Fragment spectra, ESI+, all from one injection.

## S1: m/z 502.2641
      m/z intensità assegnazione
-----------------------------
  85.0289       236 C4H5O2+
  97.0288       196 C5H5O2+
 105.0185       271 C3H5O4+
 119.0857       131  C9H11+
 127.0390       315 C6H7O3+
 145.0495       167 C6H9O4+
 145.1010       110 C11H13+
 159.1167       221 C12H15+
 175.1480       567 C13H19+
 191.1792       106 C14H23+
 201.1636       427 C15H21+
 219.1741      1000 C15H23O+
 231.0497       137 C9H11O7+
 284.0973       118 C9H18NO9+
Interpretation: Ion C24H40NO10+, likely [M+NH4]+ of C24H36O10; structure open. Likely class: Prenol lipids. It comes off at 4.1 min.

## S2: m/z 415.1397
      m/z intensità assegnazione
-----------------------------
 147.0440       151 C9H7O2+
 159.0440       254 C10H7O2+
 165.0546        63 C9H9O3+
 175.0389       349 C10H7O3+
 189.0546       178 C11H9O3+
 190.0624        82
 191.0702      1000 C11H11O3+
 193.0495       311 C10H9O4+
 207.0651       604 C11H11O4+
 277.0854        48
 305.0801        60
 365.1019       160 C21H17O6+ loss of CH6O2
 397.1281       211 C22H21O7+ loss of H2O
 415.1392        75 precursor
Interpretation: Ion formula C22H23O8+; adduct and structure open. It comes off at 4.1 min.

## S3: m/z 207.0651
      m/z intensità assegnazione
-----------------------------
  91.0547       120   C7H7+
 119.0493       148 C8H7O+ loss of C3H4O3
 129.0334        17
 147.0440      1000 C9H7O2+ loss of C2H4O2
 151.0753        26
 165.0546       374 C9H9O3+ loss of C2H2O
 175.0388       879 C10H7O3+ loss of CH4O
 179.0701        46 C10H11O3+ loss of CO
 193.0495       736 C10H9O4+ loss of CH2
 207.0651       410 precursor
Interpretation: Ion formula C11H11O4+; adduct and structure open. It comes off at 4.1 min.

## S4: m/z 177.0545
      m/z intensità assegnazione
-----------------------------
  77.0391        11
  79.0548        15
  91.0547       114 C7H7+ loss of C3H2O3
  93.0703       365 C7H9+ loss of C3O3
  95.0495        50 C6H7O+ loss of C4H2O2
 103.0545        28
 105.0702        28
 117.0700        18
 121.0649       231 C8H9O+ loss of C2O2
 128.9508        17
 131.0492        18
 149.0596      1000 C9H9O2+ loss of CO
 177.0545       338 precursor
Interpretation: Ion formula C10H9O3+; adduct and structure open. Likely class: Benzofurans. It comes off at 4.2 min.

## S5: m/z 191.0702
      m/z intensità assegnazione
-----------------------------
  77.0391        21
  79.0548        24
  91.0547        27
  95.0496        34
 103.0545        65 C8H7+ loss of C3H4O3
 119.0857        68 C9H11+ loss of C2O3
 131.0491       222 C9H7O+ loss of C2H4O2
 132.0569        28
 135.0804        25
 149.0596        25
 159.0439      1000 C10H7O2+ loss of CH4O
 163.0751        17
 177.0547        17
 191.0701       846 precursor
Interpretation: Ion formula C11H11O3+; adduct and structure open. It comes off at 4.2 min.

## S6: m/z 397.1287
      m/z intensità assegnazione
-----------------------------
 131.0491        38
 147.0439        72 C9H7O2+
 159.0439       351 C10H7O2+
 175.0388       167 C10H7O3+
 189.0545       215 C11H9O3+
 190.0623       123 C11H10O3+•
 191.0701      1000 C11H11O3+
 193.0494       116 C10H9O4+
 207.0649       208 C11H11O4+
 277.0853        35
 305.0797        31
 337.1066        32
 365.1018       118 C21H17O6+ loss of CH4O
 397.1283        61 precursor
Interpretation: Ion formula C22H21O7+; adduct and structure open. It comes off at 4.2 min.
Structure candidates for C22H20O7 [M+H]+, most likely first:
  Preussomerin YT2, COC1CCC23Oc4cccc5c4C(Oc4ccc(O)c1c42)(O3)C(OC)CC5=O 0.14
  COC(=O)C1=COC2OC3C(=Cc4ccc(C)c(OC)c4)C(=O)OC34C=CC1C24 0.03
  none of these 0.83

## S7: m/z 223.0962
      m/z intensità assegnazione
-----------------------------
  91.0546        32
 103.0545        97   C8H7+
 107.0493        30
 123.0805        68 C8H11O+
 131.0491       580 C9H7O+ loss of C3H8O3
 159.0439       309 C10H7O2+ loss of C2H8O2
 163.0388        26
 163.0751        75 C10H11O2+ loss of C2H4O2
 173.0231        43
 177.0544      1000 C10H9O3+ loss of C2H6O
 191.0342        48
 191.0700       705 C11H11O3+ loss of CH4O
 209.0443        23
 223.0961       220 precursor
Interpretation: Ion C12H15O4+, likely [M+H]+ of C12H14O4; structure open. It comes off at 4.2 min.
Structure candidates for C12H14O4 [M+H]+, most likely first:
  dimethyl 2-benzylpropanedioate, COC(=O)C(Cc1ccccc1)C(=O)OC 0.06
  dimethyl 3,3a,6,6a-tetrahydropentalene-1,4-dicarboxylate, COC(=O)C1=CCC2C(C(=O)OC)=CCC12 0.04
  none of these 0.90

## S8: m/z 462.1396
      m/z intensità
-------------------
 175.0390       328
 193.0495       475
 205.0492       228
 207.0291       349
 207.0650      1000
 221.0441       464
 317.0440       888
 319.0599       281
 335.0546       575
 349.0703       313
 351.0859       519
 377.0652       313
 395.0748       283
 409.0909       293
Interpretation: No annotation. It comes off at 4.2 min.

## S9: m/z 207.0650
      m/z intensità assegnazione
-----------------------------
  91.0546       120   C7H7+
 119.0493       158 C8H7O+ loss of C3H4O3
 129.0334        16
 147.0439      1000 C9H7O2+ loss of C2H4O2
 151.0754        25
 165.0545       390 C9H9O3+ loss of C2H2O
 175.0388       875 C10H7O3+ loss of CH4O
 179.0701        49 C10H11O3+ loss of CO
 193.0494       760 C10H9O4+ loss of CH2
 207.0650       432 precursor
Interpretation: Ion formula C11H11O4+; adduct and structure open. It comes off at 4.2 min.

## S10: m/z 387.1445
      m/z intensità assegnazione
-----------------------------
 121.0649       376  C8H9O+
 149.0597       802 C9H9O2+
 189.0544       388 C11H9O3+
 207.0651       363 C11H11O4+
 249.0908       536 C17H13O2+
 267.1013       469 C17H15O3+
 277.0856       575 C18H13O3+
 295.0957       587
 305.0806       393 C19H13O4+ loss of C2H10O3
 309.1108       403
 323.0907       356
 337.1064       554
 355.1179       356 C20H19O6+ loss of CH4O
 387.1439      1000 precursor
Interpretation: Ion formula C21H23O7+; adduct and structure open. It comes off at 4.2 min.

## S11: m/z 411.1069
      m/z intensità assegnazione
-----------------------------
 173.0233       128
 187.0389       119 C11H7O3+
 191.0338       130 C10H7O4+
 205.0494      1000 C11H9O4+
 207.0649       142 C11H11O4+
 219.0647       127 C12H11O4+
 263.0700        56 C17H11O3+
 291.0649       112 C18H11O4+
 301.0491        59
 319.0598       129 C19H11O5+ loss of C3H8O3
 351.0861       100 C20H15O6+ loss of C2H4O2
 379.0808       132 C21H15O7+ loss of CH4O
 397.0915        73 C21H17O8+ loss of CH2
 411.1068        89 precursor
Interpretation: Ion formula probably C22H19O8+. It comes off at 4.3 min.

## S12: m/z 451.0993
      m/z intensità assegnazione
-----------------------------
 202.0600       113 C10H11NaO3+•
 207.0646        25
 224.0915        22
 228.0390       102 C11H9NaO4+•
 229.0470       144 C11H10NaO4+
 231.0261        53 C10H8NaO5+
 245.0423       149 C11H10NaO5+
 246.0497       563 C11H11NaO5+•
 375.0837        29 C20H16NaO6+ loss of C2H4O3
 401.0612        23
 407.1096        87 C21H20NaO7+ loss of CO2
 419.0717        36
 433.0885        47
 451.0997      1000 precursor
Interpretation: Ion C22H20NaO9+, likely [M+Na]+ of C22H20O9; structure open. It comes off at 4.3 min.

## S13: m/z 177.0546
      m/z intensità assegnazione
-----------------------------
  77.0391        12
  79.0547        14
  91.0546       123 C7H7+ loss of C3H2O3
  93.0703       375 C7H9+ loss of C3O3
  95.0495        53 C6H7O+ loss of C4H2O2
 103.0545        25
 105.0702        28
 117.0699        17
 121.0649       227 C8H9O+ loss of C2O2
 128.9509        17
 131.0492        17
 149.0596      1000 C9H9O2+ loss of CO
 177.0544       338 precursor
Interpretation: Ion formula C10H9O3+; adduct and structure open. Likely class: Benzofurans. It comes off at 4.3 min.

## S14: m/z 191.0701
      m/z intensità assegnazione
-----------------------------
  77.0391        21
  79.0548        26
  91.0546        24
  95.0495        33
 103.0545        68 C8H7+ loss of C3H4O3
 119.0856        70 C9H11+ loss of C2O3
 131.0491       229 C9H7O+ loss of C2H4O2
 132.0569        33
 135.0804        26
 149.0596        24
 159.0439      1000 C10H7O2+ loss of CH4O
 163.0753        22
 177.0543        15
 191.0701       863 precursor
Interpretation: Ion formula C11H11O3+; adduct and structure open. It comes off at 4.3 min.

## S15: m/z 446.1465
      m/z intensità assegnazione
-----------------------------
 147.0438        89 C9H7O2+
 173.0232       158
 175.0388       267 C10H7O3+
 191.0338       207 C10H7O4+
 193.0495       270 C10H9O4+
 205.0494       387 C11H9O4+
 207.0650      1000 C11H11O4+
 223.0602       140 C11H11O5+
 275.0698        85
 307.0963        75 C19H15O4+
 319.0599        70 C19H11O5+
 335.0911       138 C20H15O5+
 397.0911       133
 411.1067        72
Interpretation: Ion C22H24NO9+, likely [M+NH4]+ of C22H20O9; structure open. It comes off at 4.3 min.

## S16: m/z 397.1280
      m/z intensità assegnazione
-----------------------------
 159.0438       229 C10H7O2+
 191.0700       713 C11H11O3+
 249.0906       150 C17H13O2+
 277.0855       293 C18H13O3+
 287.0698       246 C19H11O3+
 289.0851       177
 304.0725       164 C19H12O4+•
 305.0803       416
 315.0646       182
 319.0958       215
 333.0752       385 C20H13O5+ loss of C2H8O2
 337.1065       352 C20H17O5+ loss of C2H4O2
 347.0909      1000 C21H15O5+ loss of CH6O2
 365.1015       355 C21H17O6+ loss of CH4O
Interpretation: Ion formula C22H21O7+; adduct and structure open. It comes off at 4.3 min.

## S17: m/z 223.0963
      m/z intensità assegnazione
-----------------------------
  91.0547        33
 103.0545        96   C8H7+
 107.0493        29
 123.0805        65 C8H11O+
 131.0491       580 C9H7O+ loss of C3H8O3
 159.0439       321 C10H7O2+ loss of C2H8O2
 163.0387        23
 163.0751        67 C10H11O2+ loss of C2H4O2
 173.0232        46
 177.0544      1000 C10H9O3+ loss of C2H6O
 191.0343        50
 191.0701       705 C11H11O3+ loss of CH4O
 209.0444        21
 223.0961       216 precursor
Interpretation: Ion C12H15O4+, likely [M+H]+ of C12H14O4; structure open. It comes off at 4.3 min.
Structure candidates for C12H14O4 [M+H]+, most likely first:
  dimethyl 2-benzylpropanedioate, COC(=O)C(Cc1ccccc1)C(=O)OC 0.06
  dimethyl 3,3a,6,6a-tetrahydropentalene-1,4-dicarboxylate, COC(=O)C1=CCC2C(C(=O)OC)=CCC12 0.04
  none of these 0.90

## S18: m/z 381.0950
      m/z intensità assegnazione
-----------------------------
 221.0959       233 C16H13O+
 247.0752       183 C17H11O2+
 249.0905       235 C17H13O2+
 265.0857       151 C17H13O3+
 275.0698       466 C18H11O3+
 277.0856       174 C18H13O3+
 293.0804       255 C18H13O4+ loss of C3H4O3
 303.0647      1000 C19H11O4+ loss of C2H6O3
 305.0805       246 C19H13O4+ loss of C2H4O3
 321.0755       430 C19H13O5+ loss of C2H4O2
 331.0595       299 C20H11O5+ loss of CH6O2
 335.0908       224
 349.0696       251
 363.0858       293 C21H15O6+ loss of H2O
Interpretation: Ion formula C21H17O7+; adduct and structure open. It comes off at 4.3 min.

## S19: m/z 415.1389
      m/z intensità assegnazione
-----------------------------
 147.0439        36
 159.0439       253 C10H7O2+
 175.0388        84 C10H7O3+
 189.0545       149 C11H9O3+
 190.0623        60
 191.0701      1000 C11H11O3+
 193.0493        54 C10H9O4+
 207.0649       133 C11H11O4+
 305.0439        49
 305.0798        39
 365.1018       157 C21H17O6+ loss of CH6O2
 383.0747        70
 397.1277       255 C22H21O7+ loss of H2O
 415.1386        72 precursor
Interpretation: Ion formula C22H23O8+; adduct and structure open. It comes off at 4.3 min.

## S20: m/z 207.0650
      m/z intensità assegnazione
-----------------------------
  91.0546       130   C7H7+
 103.0544        12
 119.0492       178 C8H7O+ loss of C3H4O3
 129.0334        43 C9H5O+ loss of C2H6O3
 147.0439      1000 C9H7O2+ loss of C2H4O2
 151.0753        31
 161.0595        15
 165.0545       365 C9H9O3+ loss of C2H2O
 175.0388       932 C10H7O3+ loss of CH4O
 179.0701        52 C10H11O3+ loss of CO
 189.0541        11
 193.0494       672 C10H9O4+ loss of CH2
 207.0650       632 precursor
Interpretation: Ion formula C11H11O4+; adduct and structure open. It comes off at 4.3 min.

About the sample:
Source: Stachytarpheta cayennensis
Acquired on: Q Exactive
Extract: methanol-water (4:1)
Latitude and longitude as deposited: 21.64 N, 158.05 W
Method: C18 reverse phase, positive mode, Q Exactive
Material: plant
Project: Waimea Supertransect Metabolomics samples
